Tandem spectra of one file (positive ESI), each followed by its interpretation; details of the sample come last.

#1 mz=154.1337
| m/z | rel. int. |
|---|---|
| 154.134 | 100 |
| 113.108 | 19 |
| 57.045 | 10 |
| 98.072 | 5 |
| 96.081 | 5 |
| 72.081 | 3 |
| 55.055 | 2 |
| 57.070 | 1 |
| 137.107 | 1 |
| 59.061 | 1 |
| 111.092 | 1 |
The ion is C8H16N3+. Retention 9 s.
Assigned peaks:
  55.055 C4H7+ loss of C4H9N3
  57.045 C2H5N2+ loss of C6H11N
  57.070 C4H9+ loss of C4H7N3
  72.081 C4H10N+ loss of C4H6N2
  96.081 C6H10N+ loss of C2H6N2
  98.072 C4H8N3+ loss of C4H8
  113.108 C6H13N2+ loss of C2H3N
  137.107 C8H13N2+ loss of NH3
  154.134 C8H16N3+ (precursor)

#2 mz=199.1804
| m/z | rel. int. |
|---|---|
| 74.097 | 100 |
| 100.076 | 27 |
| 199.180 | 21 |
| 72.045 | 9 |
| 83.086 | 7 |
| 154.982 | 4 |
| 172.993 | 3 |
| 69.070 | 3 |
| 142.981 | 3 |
C11H23N2O+; most likely C11H22N2O as [M+H]+. No structure assigned. Likely class: Organic carbonic acids and derivatives. Retention 22 s.
Assigned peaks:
  72.045 C3H6NO+ loss of C8H17N
  74.097 C4H12N+ loss of C7H11NO
  83.086 C6H11+ loss of C5H12N2O
  100.076 C5H10NO+ loss of C6H13N
  199.180 C11H23N2O+ (precursor)
Chance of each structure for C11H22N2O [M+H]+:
  3-cyclohexyl-1,1-diethylurea, CCN(CC)C(=O)NC1CCCCC1, p=0.20
  not listed, p=0.80

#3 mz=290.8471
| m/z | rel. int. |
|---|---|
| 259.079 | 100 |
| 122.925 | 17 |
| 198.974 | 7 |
Not annotated. Retention 56 s.

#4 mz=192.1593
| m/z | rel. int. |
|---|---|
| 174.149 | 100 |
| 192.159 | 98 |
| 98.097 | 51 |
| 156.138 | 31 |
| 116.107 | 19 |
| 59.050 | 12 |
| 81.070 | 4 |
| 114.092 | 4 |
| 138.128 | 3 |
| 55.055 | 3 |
Putatively Triisopropanolamine (C9H21NO3, [M+H]+): OC(C)CN(CC(C)O)CC(C)O. Retention 60 s.
Assigned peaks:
  59.050 C3H7O+ loss of C6H15NO2
  81.070 C6H9+ loss of C3H13NO3
  98.097 C6H12N+ loss of C3H10O3
  114.092 C6H12NO+ loss of C3H10O2
  116.107 C6H14NO+ loss of C3H8O2
  138.128 C9H16N+ loss of 3 H2O
  156.138 C9H18NO+ loss of 2 H2O
  174.149 C9H20NO2+ loss of H2O
  192.159 C9H22NO3+ (precursor)

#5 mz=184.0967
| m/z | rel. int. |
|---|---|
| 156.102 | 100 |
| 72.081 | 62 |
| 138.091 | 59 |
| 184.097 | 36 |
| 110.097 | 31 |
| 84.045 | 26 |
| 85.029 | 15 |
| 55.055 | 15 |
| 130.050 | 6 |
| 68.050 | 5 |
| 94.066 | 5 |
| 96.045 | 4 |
The ion is C9H14NO3+. May be an in-source fragment. Retention 84 s.
Assigned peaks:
  55.055 C4H7+ loss of C5H7NO3
  68.050 C4H6N+ loss of C5H8O3
  72.081 C4H10N+ loss of C5H4O3
  84.045 C4H6NO+ loss of C5H8O2
  85.029 C4H5O2+ loss of C5H9NO
  94.066 C6H8N+ loss of C3H6O3
  110.097 C7H12N+ loss of C2H2O3
  130.050 C5H8NO3+ loss of C4H6
  138.091 C8H12NO+ loss of CH2O2
  156.102 C8H14NO2+ loss of CO
  184.097 C9H14NO3+ (precursor)

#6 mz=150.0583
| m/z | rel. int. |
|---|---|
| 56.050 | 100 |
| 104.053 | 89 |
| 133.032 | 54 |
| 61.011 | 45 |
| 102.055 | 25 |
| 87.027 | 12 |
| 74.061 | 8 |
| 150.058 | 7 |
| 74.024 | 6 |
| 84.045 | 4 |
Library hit: Methionine; C5H11NO2S; [M+H]+; CSCCC(N)C(=O)O. No standard was run, so an isomer is possible. Retention 86 s.
Assigned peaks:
  56.050 C3H6N+ loss of C2H6O2S
  61.011 C2H5S+ loss of C3H7NO2
  74.024 C2H4NO2+ loss of C3H8S
  74.061 C3H8NO+ loss of C2H4OS
  84.045 C4H6NO+ loss of CH6OS
  87.027 C4H7S+ loss of CH5NO2
  102.055 C4H8NO2+ loss of CH4S
  104.053 C4H10NS+ loss of CH2O2
  133.032 C5H9O2S+ loss of NH3
  150.058 C5H12NO2S+ (precursor)

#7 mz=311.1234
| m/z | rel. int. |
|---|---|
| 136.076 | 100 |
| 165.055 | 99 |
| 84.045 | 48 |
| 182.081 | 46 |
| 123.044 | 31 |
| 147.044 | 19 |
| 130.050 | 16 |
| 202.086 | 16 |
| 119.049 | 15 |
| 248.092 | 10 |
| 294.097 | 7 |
[M+H]+ of Glutamyltyrosine (C14H18N2O6); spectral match. NC(CCC(=O)NC(Cc1ccc(O)cc1)C(=O)O)C(=O)O. Retention 101 s.
Assigned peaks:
  84.045 C4H6NO+
  119.049 C8H7O+ loss of C6H12N2O5
  123.044 C7H7O2+ loss of C7H12N2O4
  130.050 C5H8NO3+ from *C(=O)CCC(N)C(=O)O
  136.076 C8H10NO+ tyrosine immonium
  147.044 C9H7O2+ loss of C5H12N2O4
  165.055 C9H9O3+ from *C(Cc1ccc(O)cc1)C(=O)O
  182.081 C9H12NO3+ from *NC(Cc1ccc(O)cc1)C(=O)O
  202.086 C12H12NO2+ loss of C2H7NO4
  248.092 C13H14NO4+ loss of CH5NO2
  294.097 C14H16NO6+ loss of NH3

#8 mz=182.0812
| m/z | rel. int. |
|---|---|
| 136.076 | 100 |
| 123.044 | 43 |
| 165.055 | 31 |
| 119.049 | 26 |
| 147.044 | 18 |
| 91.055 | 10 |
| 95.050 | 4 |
[M+H]+, C9H11NO3, NC(Cc1ccc(O)cc1)C(=O)O, Tyrosine [level 2] Co-elutes with scan 7, which gives this ion as a fragment: possibly formed in the source. Retention 101 s.
Assigned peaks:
  91.055 C7H7+ loss of C2H5NO3
  95.050 C6H7O+ loss of C3H5NO2
  119.049 C8H7O+ loss of CH5NO2
  123.044 C7H7O2+ loss of C2H5NO
  136.076 C8H10NO+ loss of CH2O2
  147.044 C9H7O2+ loss of H2O + NH3
  165.055 C9H9O3+ loss of NH3

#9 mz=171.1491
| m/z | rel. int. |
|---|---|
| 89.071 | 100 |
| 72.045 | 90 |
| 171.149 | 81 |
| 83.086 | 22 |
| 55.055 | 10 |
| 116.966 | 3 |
C9H19N2O+; most likely C9H18N2O as [M+H]+. No structure assigned. Retention 110 s.
Assigned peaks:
  55.055 C4H7+ loss of C5H12N2O
  72.045 C3H6NO+ loss of C6H13N
  83.086 C6H11+ loss of C3H8N2O
  89.071 C3H9N2O+ loss of C6H10
  171.149 C9H19N2O+ (precursor)
Chance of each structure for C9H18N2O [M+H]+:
  3-Cyclohexyl-1,1-dimethylurea, CN(C)C(=O)NC1CCCCC1, p=0.28
  not listed, p=0.72

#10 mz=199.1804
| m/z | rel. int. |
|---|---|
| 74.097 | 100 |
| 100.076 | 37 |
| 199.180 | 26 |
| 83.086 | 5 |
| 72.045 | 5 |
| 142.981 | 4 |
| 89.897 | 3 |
C11H23N2O+; most likely C11H22N2O as [M+H]+. No structure assigned. Retention 114 s.
Assigned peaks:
  72.045 C3H6NO+ loss of C8H17N
  74.097 C4H12N+ loss of C7H11NO
  83.086 C6H11+ loss of C5H12N2O
  100.076 C5H10NO+ loss of C6H13N
  199.180 C11H23N2O+ (precursor)
Chance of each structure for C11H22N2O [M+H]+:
  3-cyclohexyl-1,1-diethylurea, CCN(CC)C(=O)NC1CCCCC1, p=0.20
  not listed, p=0.80

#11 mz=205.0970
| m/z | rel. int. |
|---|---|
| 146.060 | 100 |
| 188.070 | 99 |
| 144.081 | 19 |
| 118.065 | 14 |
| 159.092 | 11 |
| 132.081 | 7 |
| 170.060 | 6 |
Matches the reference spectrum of Tryptophan. Formula C11H12N2O2, ion [M+H]+, structure NC(Cc1c[nH]c2ccccc12)C(=O)O. Could also be O=C(O)CNCc1c[nH]c2ccccc12. Retention 131 s.
Assigned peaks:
  118.065 C8H8N+ loss of C3H5NO2
  132.081 C9H10N+ loss of C2H3NO2
  144.081 C10H10N+ loss of CH3NO2
  146.060 C9H8NO+ loss of C2H5NO
  159.092 C10H11N2+ loss of CH2O2
  170.060 C11H8NO+ loss of H2O + NH3
  188.070 C11H10NO2+ loss of NH3

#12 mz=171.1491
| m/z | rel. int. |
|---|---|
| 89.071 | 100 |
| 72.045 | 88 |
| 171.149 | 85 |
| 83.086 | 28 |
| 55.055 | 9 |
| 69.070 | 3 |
C9H19N2O+; most likely C9H18N2O as [M+H]+. No structure assigned. Retention 133 s.
Assigned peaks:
  55.055 C4H7+ loss of C5H12N2O
  72.045 C3H6NO+ loss of C6H13N
  83.086 C6H11+ loss of C3H8N2O
  89.071 C3H9N2O+ loss of C6H10
  171.149 C9H19N2O+ (precursor)
Chance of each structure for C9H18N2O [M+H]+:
  3-Cyclohexyl-1,1-dimethylurea, CN(C)C(=O)NC1CCCCC1, p=0.28
  not listed, p=0.72

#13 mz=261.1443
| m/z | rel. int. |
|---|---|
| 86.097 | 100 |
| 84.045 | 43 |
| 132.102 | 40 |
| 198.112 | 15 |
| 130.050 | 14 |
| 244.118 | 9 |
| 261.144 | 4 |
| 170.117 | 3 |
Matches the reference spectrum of gamma-Glutamylleucine. Formula C11H20N2O5, ion [M+H]+, structure CC(C)CC(NC(=O)CCC(N)C(=O)O)C(=O)O. A positional isomer or stereoisomer could give the same spectrum. Retention 137 s.
Assigned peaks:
  84.045 C4H6NO+ loss of C7H15NO4
  86.097 C5H12N+ loss of C6H9NO5
  130.050 C5H8NO3+ loss of C6H13NO2
  132.102 C6H14NO2+ loss of C5H7NO3
  170.117 C9H16NO2+ loss of C2H5NO3
  198.112 C10H16NO3+ loss of CH5NO2
  244.118 C11H18NO5+ loss of NH3
  261.144 C11H21N2O5+ (precursor)

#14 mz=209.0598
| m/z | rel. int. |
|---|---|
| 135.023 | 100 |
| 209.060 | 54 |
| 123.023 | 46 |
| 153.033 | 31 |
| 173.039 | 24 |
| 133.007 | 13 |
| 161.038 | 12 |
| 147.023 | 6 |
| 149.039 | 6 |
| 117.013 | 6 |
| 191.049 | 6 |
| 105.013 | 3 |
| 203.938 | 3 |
Formula only (level 4): ion C14H9O2+; adduct uncertain. Retention 166 s.

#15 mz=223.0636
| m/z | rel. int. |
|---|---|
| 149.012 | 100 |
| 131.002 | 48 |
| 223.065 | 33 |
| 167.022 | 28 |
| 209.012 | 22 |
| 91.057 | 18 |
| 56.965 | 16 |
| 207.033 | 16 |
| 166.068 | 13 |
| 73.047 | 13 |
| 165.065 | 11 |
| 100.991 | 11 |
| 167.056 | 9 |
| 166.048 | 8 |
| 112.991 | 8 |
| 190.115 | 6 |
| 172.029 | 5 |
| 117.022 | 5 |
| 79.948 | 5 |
No annotation. Retention 239 s.

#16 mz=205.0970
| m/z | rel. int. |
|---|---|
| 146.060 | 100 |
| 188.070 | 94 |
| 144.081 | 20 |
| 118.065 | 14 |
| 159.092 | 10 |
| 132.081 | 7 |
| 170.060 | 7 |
Neutral formula C11H12N2O2 ([M+H]+); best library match Tryptophan, SMILES NC(Cc1c[nH]c2ccccc12)C(=O)O. The spectrum does not separate it from O=C(O)CNCc1c[nH]c2ccccc12. Retention 247 s.
Assigned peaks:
  118.065 C8H8N+ loss of C3H5NO2
  132.081 C9H10N+ loss of C2H3NO2
  144.081 C10H10N+ loss of CH3NO2
  146.060 C9H8NO+ loss of C2H5NO
  159.092 C10H11N2+ loss of CH2O2
  170.060 C11H8NO+ loss of H2O + NH3
  188.070 C11H10NO2+ loss of NH3

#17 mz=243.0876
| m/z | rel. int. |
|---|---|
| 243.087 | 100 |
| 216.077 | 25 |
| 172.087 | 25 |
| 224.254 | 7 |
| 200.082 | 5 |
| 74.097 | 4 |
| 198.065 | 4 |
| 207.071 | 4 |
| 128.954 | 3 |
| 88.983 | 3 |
lumichrome, Cc1cc2nc3[nH]c(=O)[nH]c(=O)c3nc2cc1C; C12H10N4O2, [M+H]+. No standard was run. Likely class: Pteridines and derivatives. Retention 370 s.
Assigned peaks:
  172.087 C10H10N3+ loss of C2HNO2
  200.082 C11H10N3O+ loss of HNCO
  216.077 C11H10N3O2+ loss of HCN
  243.087 C12H11N4O2+ (precursor)
Chance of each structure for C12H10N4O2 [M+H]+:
  lumichrome, Cc1cc2nc3[nH]c(=O)[nH]c(=O)c3nc2cc1C, p=0.91
  not listed, p=0.09

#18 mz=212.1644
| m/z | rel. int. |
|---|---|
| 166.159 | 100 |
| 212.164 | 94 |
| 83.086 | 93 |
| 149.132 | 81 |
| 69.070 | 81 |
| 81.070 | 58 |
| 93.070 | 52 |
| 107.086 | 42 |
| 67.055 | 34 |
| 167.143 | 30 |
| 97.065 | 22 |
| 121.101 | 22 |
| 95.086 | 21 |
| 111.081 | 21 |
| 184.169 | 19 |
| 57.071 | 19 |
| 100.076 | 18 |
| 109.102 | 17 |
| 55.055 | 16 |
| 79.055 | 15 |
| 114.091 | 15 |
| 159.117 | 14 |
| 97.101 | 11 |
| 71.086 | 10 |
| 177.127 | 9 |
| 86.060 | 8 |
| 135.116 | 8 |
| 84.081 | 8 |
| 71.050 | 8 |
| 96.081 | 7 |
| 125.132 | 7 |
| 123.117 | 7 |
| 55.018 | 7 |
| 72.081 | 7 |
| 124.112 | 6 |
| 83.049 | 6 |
Level 3: related to the [M+H-H2O]+ ion of Dodecanedioic acid, O=C(O)CCCCCCCCCCC(=O)O, with +HN -O (-0.9840 Da). That gives C12H22NO2+. Likely change: O replaced by NH (such as acid to amide). The link is tentative. Retention 459 s.
Assigned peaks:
  55.055 C4H7+ loss of C8H15NO2
  57.071 C4H9+ loss of C8H13NO2
  67.055 C5H7+ loss of C7H15NO2
  69.070 C5H9+ loss of C7H13NO2
  71.050 C4H7O+ loss of C8H15NO
  71.086 C5H11+ loss of C7H11NO2
  79.055 C6H7+ loss of C6H15NO2
  81.070 C6H9+ loss of C6H13NO2
  83.049 C5H7O+ loss of C7H15NO
  83.086 C6H11+ loss of C6H11NO2
  84.081 C5H10N+ loss of C7H12O2
  93.070 C7H9+ loss of C5H13NO2
  95.086 C7H11+ loss of C5H11NO2
  96.081 C6H10N+ loss of C6H12O2
  97.065 C6H9O+ loss of C6H13NO
  97.101 C7H13+ loss of C5H9NO2
  107.086 C8H11+ loss of C4H11NO2
  109.102 C8H13+ loss of C4H9NO2
  111.081 C7H11O+ loss of C5H11NO
  114.091 C6H12NO+ loss of C6H10O
  121.101 C9H13+ loss of C3H9NO2
  123.117 C9H15+ loss of C3H7NO2
  124.112 C8H14N+ loss of C4H8O2
  125.132 C9H17+ loss of C3H5NO2
  135.116 C10H15+ loss of C2H7NO2
  149.132 C11H17+ loss of CH5NO2
  159.117 C12H15+ loss of 2 H2O + NH3
  166.159 C11H20N+ loss of CH2O2
  167.143 C11H19O+ loss of CH3NO
  212.164 C12H22NO2+ (precursor)

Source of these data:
Organism or sample type: Synechococcus elongatus
Acquired on: Q Exactive HF
Preparation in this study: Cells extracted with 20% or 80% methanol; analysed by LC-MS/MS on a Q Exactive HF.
Run details: strain: PCC 7942; genotype: wild type; extract: 20% methanol
Project: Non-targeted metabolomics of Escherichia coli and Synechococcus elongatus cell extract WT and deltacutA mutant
Tags: CutA, PII-like
